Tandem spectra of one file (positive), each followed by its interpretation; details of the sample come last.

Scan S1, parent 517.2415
185.0420:12(C6H10NaO5+)  187.8175:1  337.1791:1(C20H26NaO3+)  355.1879:22(C20H28NaO4+)  373.1989:1(C20H30NaO5+)  517.2413:100(C26H38NaO9+ (precursor))
Assignment: Composition C26H38NaO9+; not identified further. Elutes at 4.9 min.
Possible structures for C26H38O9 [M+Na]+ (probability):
  8% Paniculoside III, C=C1C(=O)C23CCC4C(C)(C(=O)OC5OC(CO)C(O)C(O)C5O)CCCC4(C)C2C(O)CC1C3
  6% CC1=CC(=O)OC1CC1(C)C(C)CCC2(C)C(C(=O)OC3OC(CO)C(O)C(O)C3O)=CCCC21
  86% something else

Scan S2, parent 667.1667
53.0394:8(C4H5+)  81.0342:7(C5H5O+)  97.0290:18(C5H5O2+)  99.0444:5(C5H7O2+)  109.0288:80(C6H5O2+)  127.0392:37(C6H7O3+)  147.0441:45(C9H7O2+)  187.0605:12(C8H11O5+)  317.0657:100(C16H13O7+)  334.8962:6
Assignment: Composition C33H31O15+; not identified further. Likely class: Flavonoids. Elutes at 6.6 min.

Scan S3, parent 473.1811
137.0599:6(C8H9O2+)  173.0599:3  175.0755:3  265.0861:8(C17H13O3+)  277.0860:9(C18H13O3+)  279.1017:12(C18H15O3+)  297.1123:100(C18H17O4+)  309.1122:41(C19H17O4+)  327.1228:48(C19H19O5+)
Assignment: Composition C25H29O9+; not identified further. Likely class: 2-arylbenzofuran flavonoids. Elutes at 7.4 min.

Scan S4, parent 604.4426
57.0706:17(C4H9+)  89.0603:47  133.0861:58  165.0909:13(C10H13O2+)  177.1123:26  233.1895:12(C16H25O+)  277.2158:34(C18H29O2+)  447.2571:17(C22H39O9+)  559.3853:28(C30H55O9+)  604.4409:100(C32H62NO9+ (precursor))
Assignment: Ion C32H62NO9+, likely [M+NH4]+ of C32H58O9; structure open. Likely class: Benzene and substituted derivatives. Elutes at 8.2 min.
Possible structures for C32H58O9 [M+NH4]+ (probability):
  18% CCOCCOCCOCCOCCOCCOCCOCCOCCOc1ccc(C(C)(C)CC(C)(C)C)cc1 (in silico)
  82% something else

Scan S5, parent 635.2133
123.0445:34(C7H7O2+)  139.0393:43(C7H7O3+)  147.0441:7(C9H7O2+)  165.0549:31(C9H9O3+)  193.0862:100(C11H13O3+)  223.0967:5(C12H15O4+)  291.0866:34(C15H15O6+)  303.0867:32(C16H15O6+)  331.1175:6(C18H19O6+)  345.1335:88(C19H21O6+)
Assignment: Ion C34H35O12+, likely [M+H]+ of C34H34O12; structure open. Likely class: Flavonoids. Elutes at 5.5 min.

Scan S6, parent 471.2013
69.0342:15(C4H5O+)  111.0445:22(C6H7O2+)  137.0599:100(C8H9O2+)  151.0755:32(C9H11O2+)  175.0756:22(C11H11O2+)  201.0913:15(C13H13O2+)  219.1015:20(C13H15O3+)  299.1284:15(C18H19O4+)  329.1391:15(C19H21O5+)  355.1539:12(C21H23O5+)
Assignment: Composition C26H31O8+; not identified further. Elutes at 4.6 min.

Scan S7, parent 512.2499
107.0497:11(C7H7O+)  137.0599:100(C8H9O2+)  163.0754:4  181.0860:28(C10H13O3+)  332.1952:3  334.6736:4  334.7104:4
Assignment: Ion C25H38NO10+, likely [M+NH4]+ of C25H34O10; structure open. Likely class: Lignan glycosides. Elutes at 4.7 min.
Possible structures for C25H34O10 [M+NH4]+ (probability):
  6% Secoisolariciresinol 9-xyloside, COc1cc(CC(CO)C(COC2OCC(O)C(O)C2O)Cc2ccc(O)c(OC)c2)ccc1O
  4% COc1cc(CC(CO)C(CO)Cc2ccc(OC3OCC(O)C(O)C3O)c(OC)c2)ccc1O
  3% COc1cc(CC(CO)Oc2ccc(CCCOC3OCC(O)C(O)C3O)cc2OC)ccc1O (in silico)
  3% COc1cc(CCCO)ccc1OC(CO)Cc1ccc(OC2OCC(O)C(O)C2O)c(OC)c1
  84% something else

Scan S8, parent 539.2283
137.0598:100(C8H9O2+)  213.0913:5(C14H13O2+)  259.0964:6(C15H15O4+)  261.1126:5(C15H17O4+)  349.1442:6(C22H21O4+)  353.1374:5(C21H21O5+)  367.1549:14(C22H23O5+)  379.1521:8  397.1644:11(C23H25O6+)  503.2089:6(C30H31O7+)
Assignment: Ion C30H35O9+, likely [M+H]+ of C30H34O9; structure open. Elutes at 4.8 min.
Possible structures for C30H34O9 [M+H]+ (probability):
  6% COc1cc(CC(CO)c2cc(CC3COC(=O)C3Cc3ccc(O)c(OC)c3)cc(OC)c2O)ccc1O (in silico)
  5% Spathulatol, COc1cc(C2Oc3c(OC)cc4c(c3C2CO)C(c2ccc(O)c(OC)c2)C(CO)C(CO)C4)ccc1O
  89% something else

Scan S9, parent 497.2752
145.1018:11(C11H13+)  193.1229:16(C12H17O2+)  241.1941:11(C18H25+)  251.1798:10(C19H23+)  253.1950:30(C19H25+)  271.2056:30(C19H27O+)  287.2009:33(C19H27O2+)  299.2005:36(C20H27O2+)  317.2113:100(C20H29O3+)  335.2225:17(C20H31O4+)
Assignment: Best ion formula, uncertain: C26H41O9+. Elutes at 5.3 min.

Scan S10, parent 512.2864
145.1014:5(C11H13+)  175.1120:16(C12H15O+)  251.1797:18(C19H23+)  253.1954:5(C19H25+)  269.1900:100(C19H25O+)  271.2065:9(C19H27O+)  297.1851:20  315.1958:46(C20H27O3+)  333.2061:6(C20H29O4+)
Assignment: Ion C26H42NO9+, likely [M+NH4]+ of C26H38O9; structure open. Elutes at 5.0 min.

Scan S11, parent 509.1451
301.0707:9(C16H13O6+)  329.0656:100(C17H13O7+)  330.0735:9  479.1342:9(C26H23O9+)  491.1340:47(C27H23O9+)  509.1448:70(C27H25O10+ (precursor))
Assignment: Ion C27H25O10+, likely [M+H]+ of C27H24O10; structure open. Elutes at 7.4 min.

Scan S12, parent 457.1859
111.0445:26(C6H7O2+)  131.0494:21(C9H7O+)  137.0598:40(C8H9O2+)  161.0598:37(C10H9O2+)  162.0677:19(C10H10O2+•)  163.0755:35(C10H11O2+)  285.1123:42(C17H17O4+)  297.1124:100(C18H17O4+)  315.1230:31(C18H19O5+)  323.1281:25(C20H19O4+)
Assignment: Composition C25H29O8+; not identified further. Elutes at 4.5 min.

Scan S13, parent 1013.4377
71.0499:11(C4H7O+)  85.0290:22(C4H5O2+)  131.0492:13(C9H7O+)  137.0598:42(C8H9O2+)  163.0755:100(C10H11O2+)  177.0909:13(C11H13O2+)  181.0859:21(C10H13O3+)  221.1177:15(C13H17O3+)  297.1122:17(C18H17O4+)  377.1602:16(C20H25O7+)
Assignment: Composition C52H69O20+; not identified further. Elutes at 4.6 min.

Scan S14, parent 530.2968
245.1554:16  257.1909:42(C18H25O+)  259.2065:17(C18H27O+)  269.1899:100(C19H25O+)  287.2005:73(C19H27O2+)  297.1850:22  305.2099:20(C19H29O3+)  315.1960:61  333.2065:45(C20H29O4+)  334.8210:31
Assignment: Ion C26H44NO10+, likely [M+NH4]+ of C26H40O10; structure open. Elutes at 5.7 min.

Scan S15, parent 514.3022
193.1223:12(C12H17O2+)  241.1953:6(C18H25+)  253.1945:9(C19H25+)  271.2054:21(C19H27O+)  287.2007:13(C19H27O2+)  299.1992:7  317.2113:100(C20H29O3+)  334.7104:3  334.7523:4  335.2216:16(C20H31O4+)
Assignment: Ion C26H44NO9+, likely [M+NH4]+ of C26H40O9; structure open. Likely class: Prenol lipids. Elutes at 5.3 min.

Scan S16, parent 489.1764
131.0495:7(C9H7O+)  137.0599:100(C8H9O2+)  147.0442:26(C9H7O2+)  161.0598:32(C10H9O2+)  163.0756:7(C10H11O2+)  173.0601:14(C11H9O2+)  277.0862:26(C18H13O3+)  279.1022:8(C18H15O3+)  297.1123:36(C18H17O4+)  309.1127:18(C19H17O4+)
Assignment: Composition C25H29O10+; not identified further. Elutes at 6.0 min.

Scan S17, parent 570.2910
85.0291:65(C4H5O2+)  137.0599:100(C8H9O2+)  163.0755:62(C10H11O2+)  191.0705:96(C11H11O3+)  207.1017:95(C12H15O3+)  217.0861:53(C13H13O3+)  233.0811:55(C13H13O4+)  295.1180:67(C15H19O6+)  307.1177:50(C16H19O6+)  331.1542:69(C19H23O5+)
Assignment: Ion C28H44NO11+, likely [M+NH4]+ of C28H40O11; structure open. Elutes at 4.6 min.

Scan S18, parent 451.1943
185.0422:21(C6H10NaO5+)  289.1410:45(C15H22NaO4+)  334.6871:3  451.1940:100(C21H32NaO9+ (precursor))
Assignment: Composition C21H32NaO9+; not identified further. Elutes at 5.2 min.
Possible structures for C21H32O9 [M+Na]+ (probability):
  14% CC1C(O)CC2C13CCC(C)(C(=O)C3)C2(C)C(=O)OC1OC(CO)C(O)C(O)C1O
  86% something else

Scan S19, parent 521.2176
137.0598:100(C8H9O2+)  151.0753:5(C9H11O2+)  179.0704:5(C10H11O3+)  283.0959:12(C17H15O4+)  297.1121:5(C18H17O4+)  361.1443:6(C23H21O4+)  379.1546:20(C23H23O5+)  485.1942:7(C30H29O6+)  503.2075:16(C30H31O7+)  521.2131:19(C30H33O8+ (precursor))
Assignment: Composition C30H33O8+; not identified further. Elutes at 4.8 min.

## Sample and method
Source: Pinus banksiana
MS platform: Orbitrap Fusion
Setting: botanical garden, adult live plants
Material: flower
Title: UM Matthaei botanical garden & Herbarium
Keywords: Plant peptides
